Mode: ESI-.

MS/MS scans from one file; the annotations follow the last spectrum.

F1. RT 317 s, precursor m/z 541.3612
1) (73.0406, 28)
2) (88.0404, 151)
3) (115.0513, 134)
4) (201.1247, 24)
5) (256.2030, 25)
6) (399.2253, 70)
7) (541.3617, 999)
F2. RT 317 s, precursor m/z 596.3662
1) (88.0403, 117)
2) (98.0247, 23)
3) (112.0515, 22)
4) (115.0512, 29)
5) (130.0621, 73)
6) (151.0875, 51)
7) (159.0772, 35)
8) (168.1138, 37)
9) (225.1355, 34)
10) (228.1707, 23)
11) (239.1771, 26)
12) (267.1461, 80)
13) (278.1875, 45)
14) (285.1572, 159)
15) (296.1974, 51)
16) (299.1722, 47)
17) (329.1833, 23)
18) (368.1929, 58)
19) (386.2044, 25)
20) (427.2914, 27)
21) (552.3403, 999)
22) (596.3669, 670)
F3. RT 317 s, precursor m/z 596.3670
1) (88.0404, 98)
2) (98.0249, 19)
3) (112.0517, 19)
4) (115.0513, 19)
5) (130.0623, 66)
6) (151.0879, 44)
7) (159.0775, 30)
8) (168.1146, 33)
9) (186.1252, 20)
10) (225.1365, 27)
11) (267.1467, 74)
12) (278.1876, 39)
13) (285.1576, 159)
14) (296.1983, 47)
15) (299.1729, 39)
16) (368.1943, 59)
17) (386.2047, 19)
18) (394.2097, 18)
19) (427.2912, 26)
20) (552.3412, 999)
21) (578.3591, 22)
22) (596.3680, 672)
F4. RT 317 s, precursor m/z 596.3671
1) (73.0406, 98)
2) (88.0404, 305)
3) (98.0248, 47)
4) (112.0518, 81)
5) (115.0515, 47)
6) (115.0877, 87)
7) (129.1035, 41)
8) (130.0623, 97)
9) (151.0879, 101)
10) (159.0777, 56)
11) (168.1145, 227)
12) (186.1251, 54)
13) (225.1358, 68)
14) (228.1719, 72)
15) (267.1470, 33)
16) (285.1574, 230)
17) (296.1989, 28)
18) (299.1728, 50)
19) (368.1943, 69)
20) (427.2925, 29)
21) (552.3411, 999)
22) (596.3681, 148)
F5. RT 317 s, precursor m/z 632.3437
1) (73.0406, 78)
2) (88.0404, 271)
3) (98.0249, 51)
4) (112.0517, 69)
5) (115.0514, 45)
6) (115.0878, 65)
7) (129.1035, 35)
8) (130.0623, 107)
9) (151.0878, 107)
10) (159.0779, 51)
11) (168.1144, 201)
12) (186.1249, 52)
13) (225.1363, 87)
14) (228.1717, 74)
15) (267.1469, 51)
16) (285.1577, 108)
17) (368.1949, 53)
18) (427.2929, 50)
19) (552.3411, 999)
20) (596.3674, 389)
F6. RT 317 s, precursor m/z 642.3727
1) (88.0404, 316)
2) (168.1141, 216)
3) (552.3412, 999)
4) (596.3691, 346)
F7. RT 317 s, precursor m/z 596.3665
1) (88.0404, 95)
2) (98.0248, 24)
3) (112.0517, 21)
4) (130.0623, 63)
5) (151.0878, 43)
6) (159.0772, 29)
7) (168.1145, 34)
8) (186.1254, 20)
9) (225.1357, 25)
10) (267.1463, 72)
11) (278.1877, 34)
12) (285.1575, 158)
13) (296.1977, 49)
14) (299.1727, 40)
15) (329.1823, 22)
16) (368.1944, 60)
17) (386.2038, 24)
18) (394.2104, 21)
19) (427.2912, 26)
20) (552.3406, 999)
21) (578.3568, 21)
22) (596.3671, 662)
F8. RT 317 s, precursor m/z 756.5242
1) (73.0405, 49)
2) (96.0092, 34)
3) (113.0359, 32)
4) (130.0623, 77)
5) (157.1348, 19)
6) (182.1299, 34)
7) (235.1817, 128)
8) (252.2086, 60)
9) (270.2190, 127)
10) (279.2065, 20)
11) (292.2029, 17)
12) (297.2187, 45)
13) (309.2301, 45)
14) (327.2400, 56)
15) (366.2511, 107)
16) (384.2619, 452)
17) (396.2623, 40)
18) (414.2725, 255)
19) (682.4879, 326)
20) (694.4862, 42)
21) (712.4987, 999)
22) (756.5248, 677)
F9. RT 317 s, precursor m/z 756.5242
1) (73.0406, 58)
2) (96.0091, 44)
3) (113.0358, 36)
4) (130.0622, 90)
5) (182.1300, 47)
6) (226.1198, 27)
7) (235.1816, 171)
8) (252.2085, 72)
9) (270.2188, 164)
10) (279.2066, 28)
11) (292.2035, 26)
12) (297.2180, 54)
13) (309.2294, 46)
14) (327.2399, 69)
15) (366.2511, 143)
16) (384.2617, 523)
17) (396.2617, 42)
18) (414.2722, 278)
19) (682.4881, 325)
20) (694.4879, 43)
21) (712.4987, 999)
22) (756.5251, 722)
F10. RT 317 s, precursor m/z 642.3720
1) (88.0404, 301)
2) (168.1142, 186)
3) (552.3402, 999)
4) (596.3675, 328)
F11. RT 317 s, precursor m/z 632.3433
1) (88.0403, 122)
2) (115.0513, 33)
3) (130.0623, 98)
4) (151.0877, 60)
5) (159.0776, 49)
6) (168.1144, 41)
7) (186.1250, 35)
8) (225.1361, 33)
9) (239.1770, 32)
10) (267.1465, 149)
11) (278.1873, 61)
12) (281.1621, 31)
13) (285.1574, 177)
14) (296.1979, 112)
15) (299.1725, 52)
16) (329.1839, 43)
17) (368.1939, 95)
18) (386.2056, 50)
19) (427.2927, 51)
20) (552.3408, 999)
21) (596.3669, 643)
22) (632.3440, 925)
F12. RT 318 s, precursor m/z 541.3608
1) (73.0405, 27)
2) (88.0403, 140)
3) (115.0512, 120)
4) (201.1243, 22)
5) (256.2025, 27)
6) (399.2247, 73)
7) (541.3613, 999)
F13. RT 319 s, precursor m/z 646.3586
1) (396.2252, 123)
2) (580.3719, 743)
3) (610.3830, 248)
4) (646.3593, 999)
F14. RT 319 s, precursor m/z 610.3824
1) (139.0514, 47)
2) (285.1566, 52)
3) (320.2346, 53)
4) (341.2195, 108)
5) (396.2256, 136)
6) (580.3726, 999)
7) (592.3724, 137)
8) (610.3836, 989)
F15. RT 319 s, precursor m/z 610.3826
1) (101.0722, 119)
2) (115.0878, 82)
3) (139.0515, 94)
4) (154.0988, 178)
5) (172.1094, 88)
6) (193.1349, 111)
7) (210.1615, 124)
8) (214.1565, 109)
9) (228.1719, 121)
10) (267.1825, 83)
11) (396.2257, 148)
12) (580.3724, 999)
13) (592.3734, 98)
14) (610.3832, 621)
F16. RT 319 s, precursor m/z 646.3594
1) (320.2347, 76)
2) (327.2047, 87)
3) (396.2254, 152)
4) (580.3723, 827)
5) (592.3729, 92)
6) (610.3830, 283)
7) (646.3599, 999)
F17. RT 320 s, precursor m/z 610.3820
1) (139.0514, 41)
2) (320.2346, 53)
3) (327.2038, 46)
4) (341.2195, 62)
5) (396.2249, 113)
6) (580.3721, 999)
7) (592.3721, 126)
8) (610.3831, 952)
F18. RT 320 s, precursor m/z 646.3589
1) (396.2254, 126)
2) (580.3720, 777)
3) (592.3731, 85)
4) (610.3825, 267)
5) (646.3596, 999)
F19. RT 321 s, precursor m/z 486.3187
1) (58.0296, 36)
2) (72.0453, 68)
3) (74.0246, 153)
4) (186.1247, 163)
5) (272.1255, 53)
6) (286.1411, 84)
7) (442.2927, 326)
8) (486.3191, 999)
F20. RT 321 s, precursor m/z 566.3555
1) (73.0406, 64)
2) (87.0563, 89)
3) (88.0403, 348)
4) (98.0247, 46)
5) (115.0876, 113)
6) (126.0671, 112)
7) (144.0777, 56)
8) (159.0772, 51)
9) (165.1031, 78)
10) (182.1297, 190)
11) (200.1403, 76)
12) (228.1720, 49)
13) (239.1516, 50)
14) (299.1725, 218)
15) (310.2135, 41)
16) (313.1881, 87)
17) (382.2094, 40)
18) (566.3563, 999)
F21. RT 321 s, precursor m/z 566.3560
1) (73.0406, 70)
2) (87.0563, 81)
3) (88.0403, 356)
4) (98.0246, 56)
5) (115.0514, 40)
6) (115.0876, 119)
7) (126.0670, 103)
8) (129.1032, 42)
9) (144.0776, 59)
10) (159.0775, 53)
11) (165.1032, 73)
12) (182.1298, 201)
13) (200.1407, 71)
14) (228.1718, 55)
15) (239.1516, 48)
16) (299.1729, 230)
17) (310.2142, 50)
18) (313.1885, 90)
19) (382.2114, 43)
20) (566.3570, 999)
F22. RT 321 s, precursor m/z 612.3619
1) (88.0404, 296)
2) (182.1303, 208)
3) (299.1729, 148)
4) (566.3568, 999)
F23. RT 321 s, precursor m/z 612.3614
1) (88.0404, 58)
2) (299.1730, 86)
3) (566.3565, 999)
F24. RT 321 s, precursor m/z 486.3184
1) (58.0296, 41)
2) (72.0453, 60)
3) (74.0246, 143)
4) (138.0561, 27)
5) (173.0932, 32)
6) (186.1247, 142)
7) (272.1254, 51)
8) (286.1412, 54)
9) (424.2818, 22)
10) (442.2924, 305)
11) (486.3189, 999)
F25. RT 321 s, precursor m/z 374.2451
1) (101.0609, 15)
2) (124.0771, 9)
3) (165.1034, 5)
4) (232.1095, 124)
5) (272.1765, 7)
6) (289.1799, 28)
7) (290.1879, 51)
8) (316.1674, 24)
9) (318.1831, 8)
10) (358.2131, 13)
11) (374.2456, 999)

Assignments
F1 (541.3612): Ion C27H49N4O7-, likely [M-H]- of C27H50N4O7; structure open. (p = 0.97).
Fragment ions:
73.0406 = C2H5N2O-
88.0404 = C3H6NO2-
115.0513 = C4H7N2O2-
201.1247 = C9H17N2O3-
256.2030 = C13H26N3O2-
399.2253 = C18H31N4O6-
541.3617 = precursor
F2 (596.3662): Ion C29H50N5O8-, likely [M-H]- of C29H51N5O8; structure open.
Fragment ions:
88.0403 = C3H6NO2-
130.0621 = C4H8N3O2-
151.0875 = C8H11N2O-
267.1461 = C12H19N4O3-
278.1875 = C15H24N3O2-
285.1572 = C12H21N4O4-
296.1974 = C15H26N3O3-
552.3403 = C27H46N5O7- loss of C2H4O
596.3669 = precursor
F3 (596.3670): Ion C29H50N5O8-, likely [M-H]- of C29H51N5O8; structure open.
Fragment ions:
88.0404 = C3H6NO2-
130.0623 = C4H8N3O2-
151.0879 = C8H11N2O-
267.1467 = C12H19N4O3-
285.1576 = C12H21N4O4-
296.1983 = C15H26N3O3-
368.1943 = C16H26N5O5-
552.3412 = C27H46N5O7- loss of C2H4O
596.3680 = precursor
F4 (596.3671): Ion C29H50N5O8-, likely [M-H]- of C29H51N5O8; structure open.
Fragment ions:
73.0406 = C2H5N2O-
88.0404 = C3H6NO2-
98.0248 = C4H4NO2-
112.0518 = C4H6N3O-
115.0515 = C4H7N2O2-
115.0877 = C5H11N2O-
129.1035 = C6H13N2O-
130.0623 = C4H8N3O2-
151.0879 = C8H11N2O-
159.0777 = C6H11N2O3-
168.1145 = C8H14N3O-
186.1251 = C8H16N3O2-
225.1358 = C10H17N4O2-
228.1719 = C11H22N3O2-
285.1574 = C12H21N4O4-
299.1728 = C13H23N4O4-
368.1943 = C16H26N5O5-
552.3411 = C27H46N5O7- loss of C2H4O
596.3681 = precursor
F5 (632.3437): Ion C29H51ClN5O8-, likely [M+Cl]- of C29H51N5O8; structure open. (p = 0.97).
Fragment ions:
73.0406 = C2H5N2O-
88.0404 = C3H6NO2-
98.0249 = C4H4NO2-
112.0517 = C4H6N3O-
115.0514 = C4H7N2O2-
115.0878 = C5H11N2O-
130.0623 = C4H8N3O2-
151.0878 = C8H11N2O-
159.0779 = C6H11N2O3-
168.1144 = C8H14N3O-
186.1249 = C8H16N3O2-
225.1363 = C10H17N4O2-
228.1717 = C11H22N3O2-
267.1469 = C12H19N4O3-
285.1577 = C12H21N4O4-
368.1949 = C16H26N5O5-
427.2929 = C21H39N4O5-
596.3674 = C29H50N5O8- loss of HCl
F6 (642.3727): Ion formula C30H52N5O10-; adduct and structure open.
Fragment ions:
88.0404 = C3H6NO2-
168.1141 = C8H14N3O-
552.3412 = C27H46N5O7- loss of C3H6O3
F7 (596.3665): Ion formula C29H50N5O8-; adduct and structure open. (p = 0.98).
Fragment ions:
88.0404 = C3H6NO2-
130.0623 = C4H8N3O2-
151.0878 = C8H11N2O-
267.1463 = C12H19N4O3-
285.1575 = C12H21N4O4-
296.1977 = C15H26N3O3-
299.1727 = C13H23N4O4-
368.1944 = C16H26N5O5-
552.3406 = C27H46N5O7- loss of C2H4O
596.3671 = precursor
F8 (756.5242): Ion formula C37H70N7O9-; adduct and structure open. (p = 0.95).
Fragment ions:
73.0405 = C2H5N2O-
130.0623 = C4H8N3O2-
235.1817 = C14H23N2O-
252.2086 = C14H26N3O-
270.2190 = C14H28N3O2-
297.2187 = C16H29N2O3-
309.2301 = C16H29N4O2-
327.2400 = C16H31N4O3-
366.2511 = C18H32N5O3-
384.2619 = C18H34N5O4-
414.2725 = C19H36N5O5-
682.4879 = C34H64N7O7- loss of C3H6O2
694.4862 = C35H64N7O7- loss of C2H6O2
712.4987 = C35H66N7O8- loss of C2H4O
756.5248 = precursor
F9 (756.5242): Ion formula C37H70N7O9-; adduct and structure open. (p = 0.95).
Fragment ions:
73.0406 = C2H5N2O-
96.0091 = C4H2NO2-
130.0622 = C4H8N3O2-
182.1300 = C9H16N3O-
235.1816 = C14H23N2O-
252.2085 = C14H26N3O-
270.2188 = C14H28N3O2-
297.2180 = C16H29N2O3-
327.2399 = C16H31N4O3-
366.2511 = C18H32N5O3-
384.2617 = C18H34N5O4-
682.4881 = C34H64N7O7- loss of C3H6O2
694.4879 = C35H64N7O7- loss of C2H6O2
712.4987 = C35H66N7O8- loss of C2H4O
756.5251 = precursor
F10 (642.3720): Ion formula C30H52N5O10-; adduct and structure open. (p = 0.99).
Fragment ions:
88.0404 = C3H6NO2-
168.1142 = C8H14N3O-
552.3402 = C27H46N5O7- loss of C3H6O3
596.3675 = C29H50N5O8- loss of CH2O2
F11 (632.3433): Ion C29H51ClN5O8-, likely [M+Cl]- of C29H51N5O8; structure open. (p = 0.98).
Fragment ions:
88.0403 = C3H6NO2-
130.0623 = C4H8N3O2-
151.0877 = C8H11N2O-
159.0776 = C6H11N2O3-
168.1144 = C8H14N3O-
267.1465 = C12H19N4O3-
278.1873 = C15H24N3O2-
285.1574 = C12H21N4O4-
296.1979 = C15H26N3O3-
299.1725 = C13H23N4O4-
329.1839 = C14H25N4O5-
368.1939 = C16H26N5O5-
427.2927 = C21H39N4O5-
596.3669 = C29H50N5O8- loss of HCl
632.3440 = precursor
F12 (541.3608): Ion C27H49N4O7-, likely [M-H]- of C27H50N4O7; structure open.
Fragment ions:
73.0405 = C2H5N2O-
88.0403 = C3H6NO2-
115.0512 = C4H7N2O2-
201.1243 = C9H17N2O3-
256.2025 = C13H26N3O2-
399.2247 = C18H31N4O6-
541.3613 = precursor
F13 (646.3586): Ion C30H53ClN5O8-, likely [M+Cl]- of C30H53N5O8; structure open.
Fragment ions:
396.2252 = C18H30N5O5-
580.3719 = C29H50N5O7- loss of CH3ClO
610.3830 = C30H52N5O8- loss of HCl
646.3593 = precursor
F14 (610.3824): Ion formula C30H52N5O8-; adduct and structure open. (p = 1.00).
Fragment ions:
139.0514 = C6H7N2O2-
320.2346 = C18H30N3O2-
341.2195 = C16H29N4O4-
396.2256 = C18H30N5O5-
580.3726 = C29H50N5O7- loss of CH2O
592.3724 = C30H50N5O7- loss of H2O
610.3836 = precursor
F15 (610.3826): Ion C30H52N5O8-, likely [M-H]- of C30H53N5O8; structure open. (p = 0.99).
Fragment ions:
101.0722 = C4H9N2O-
115.0878 = C5H11N2O-
139.0515 = C6H7N2O2-
154.0988 = C7H12N3O-
172.1094 = C7H14N3O2-
193.1349 = C11H17N2O-
210.1615 = C11H20N3O-
214.1565 = C10H20N3O2-
228.1719 = C11H22N3O2-
267.1825 = C13H23N4O2-
396.2257 = C18H30N5O5-
580.3724 = C29H50N5O7- loss of CH2O
592.3734 = C30H50N5O7- loss of H2O
610.3832 = precursor
F16 (646.3594): Ion C30H53ClN5O8-, likely [M+Cl]- of C30H53N5O8; structure open. (p = 0.99).
Fragment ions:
320.2347 = C18H30N3O2-
327.2047 = C15H27N4O4-
396.2254 = C18H30N5O5-
580.3723 = C29H50N5O7- loss of CH3ClO
592.3729 = C30H50N5O7- loss of H3ClO
610.3830 = C30H52N5O8- loss of HCl
646.3599 = precursor
F17 (610.3820): Ion formula C30H52N5O8-; adduct and structure open. (p = 1.00).
Fragment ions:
139.0514 = C6H7N2O2-
320.2346 = C18H30N3O2-
327.2038 = C15H27N4O4-
341.2195 = C16H29N4O4-
396.2249 = C18H30N5O5-
580.3721 = C29H50N5O7- loss of CH2O
592.3721 = C30H50N5O7- loss of H2O
610.3831 = precursor
F18 (646.3589): Ion C30H53ClN5O8-, likely [M+Cl]- of C30H53N5O8; structure open. (p = 0.99).
Fragment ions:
396.2254 = C18H30N5O5-
580.3720 = C29H50N5O7- loss of CH3ClO
592.3731 = C30H50N5O7- loss of H3ClO
610.3825 = C30H52N5O8- loss of HCl
646.3596 = precursor
F19 (486.3187): Ion C24H44N3O7-, likely [M-H]- of C24H45N3O7; structure open. Class: Polypeptides. (p = 0.99).
Structure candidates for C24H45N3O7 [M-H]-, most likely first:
CCCCCCCCCCC(O)CC(=O)NC(C(=O)NC(C(=O)NCC(=O)O)C(C)C)C(C)O (in silico): 0.06
CCCCCCCCCCC(O)CC(=O)NCC(=O)NC(C(=O)NC(C(=O)O)C(C)O)C(C)C (in silico): 0.05
CCCCCCCCCCC(O)CC(=O)NC(C(=O)NC(C(=O)NCC(=O)O)C(C)O)C(C)C (in silico): 0.04
other: 0.85
Fragment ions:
58.0296 = C2H4NO-
72.0453 = C3H6NO-
74.0246 = C2H4NO2-
186.1247 = C8H16N3O2-
272.1255 = C11H18N3O5-
286.1411 = C12H20N3O5-
442.2927 = C22H40N3O6- loss of C2H4O
486.3191 = precursor
F20 (566.3555): Ion C28H48N5O7-, likely [M-H]- of C28H49N5O7; structure open. (p = 0.97).
Structure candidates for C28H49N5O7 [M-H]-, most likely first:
Isariin C, CCCCCCC1CC(=O)NCC(=O)NC(C(C)C)C(=O)NC(CC(C)C)C(=O)NC(C)C(=O)NC(C)C(=O)O1: 0.30
CCCCCCC(C)C1CC(=O)NCC(=O)NC(C)C(=O)NC(CC(C)C)C(=O)NC(C)C(=O)NC(C)C(=O)O1 (in silico): 0.03
other: 0.67
Fragment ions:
73.0406 = C2H5N2O-
87.0563 = C3H7N2O-
88.0403 = C3H6NO2-
98.0247 = C4H4NO2-
115.0876 = C5H11N2O-
126.0671 = C5H8N3O-
144.0777 = C5H10N3O2-
159.0772 = C6H11N2O3-
165.1031 = C9H13N2O-
182.1297 = C9H16N3O-
200.1403 = C9H18N3O2-
228.1720 = C11H22N3O2-
239.1516 = C11H19N4O2-
299.1725 = C13H23N4O4-
310.2135 = C16H28N3O3-
313.1881 = C14H25N4O4-
382.2094 = C17H28N5O5-
566.3563 = precursor
F21 (566.3560): Ion C28H48N5O7-, likely [M-H]- of C28H49N5O7; structure open. Class: Peptidomimetics.
Structure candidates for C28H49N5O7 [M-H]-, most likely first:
Isariin C, CCCCCCC1CC(=O)NCC(=O)NC(C(C)C)C(=O)NC(CC(C)C)C(=O)NC(C)C(=O)NC(C)C(=O)O1: 0.30
CCCCCCC(C)C1CC(=O)NCC(=O)NC(C)C(=O)NC(CC(C)C)C(=O)NC(C)C(=O)NC(C)C(=O)O1 (in silico): 0.03
other: 0.67
Fragment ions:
73.0406 = C2H5N2O-
87.0563 = C3H7N2O-
88.0403 = C3H6NO2-
98.0246 = C4H4NO2-
115.0514 = C4H7N2O2-
115.0876 = C5H11N2O-
126.0670 = C5H8N3O-
129.1032 = C6H13N2O-
144.0776 = C5H10N3O2-
159.0775 = C6H11N2O3-
165.1032 = C9H13N2O-
182.1298 = C9H16N3O-
200.1407 = C9H18N3O2-
228.1718 = C11H22N3O2-
239.1516 = C11H19N4O2-
299.1729 = C13H23N4O4-
310.2142 = C16H28N3O3-
313.1885 = C14H25N4O4-
382.2114 = C19H30N2O6-•
566.3570 = precursor
F22 (612.3619): Ion formula C29H50N5O9-; adduct and structure open.
Fragment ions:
88.0404 = C3H6NO2-
182.1303 = C9H16N3O-
299.1729 = C13H23N4O4-
566.3568 = C28H48N5O7- loss of CH2O2
F23 (612.3614): Ion formula C29H50N5O9-; adduct and structure open.
Fragment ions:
88.0404 = C3H6NO2-
299.1730 = C13H23N4O4-
566.3565 = C28H48N5O7- loss of CH2O2
F24 (486.3184): Ion C24H44N3O7-, likely [M-H]- of C24H45N3O7; structure open. (p = 0.99).
Structure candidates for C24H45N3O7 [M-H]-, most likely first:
CCCCCCCCCCC(O)CC(=O)NC(C(=O)NC(C(=O)NCC(=O)O)C(C)C)C(C)O (in silico): 0.06
CCCCCCCCCCC(O)CC(=O)NCC(=O)NC(C(=O)NC(C(=O)O)C(C)O)C(C)C (in silico): 0.05
CCCCCCCCCCC(O)CC(=O)NC(C(=O)NC(C(=O)NCC(=O)O)C(C)O)C(C)C (in silico): 0.04
other: 0.85
Fragment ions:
58.0296 = C2H4NO-
72.0453 = C3H6NO-
74.0246 = C2H4NO2-
138.0561 = C7H8NO2-
173.0932 = C7H13N2O3-
186.1247 = C8H16N3O2-
272.1254 = C11H18N3O5-
286.1412 = C12H20N3O5-
424.2818 = C22H38N3O5- loss of C2H6O2
442.2924 = C22H40N3O6- loss of C2H4O
486.3189 = precursor
F25 (374.2451): Ion formula C21H32N3O3-; adduct and structure open.
Fragment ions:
101.0609 = C5H9O2-
124.0771 = C7H10NO-
165.1034 = C9H13N2O-
232.1095 = C12H14N3O2-
272.1765 = C16H22N3O-
289.1799 = C16H23N3O2-•
290.1879 = C16H24N3O2- loss of C5H8O
316.1674 = C17H22N3O3- loss of C4H10
318.1831 = C17H24N3O3- loss of C4H8
358.2131 = C20H28N3O3- loss of CH4
374.2456 = precursor
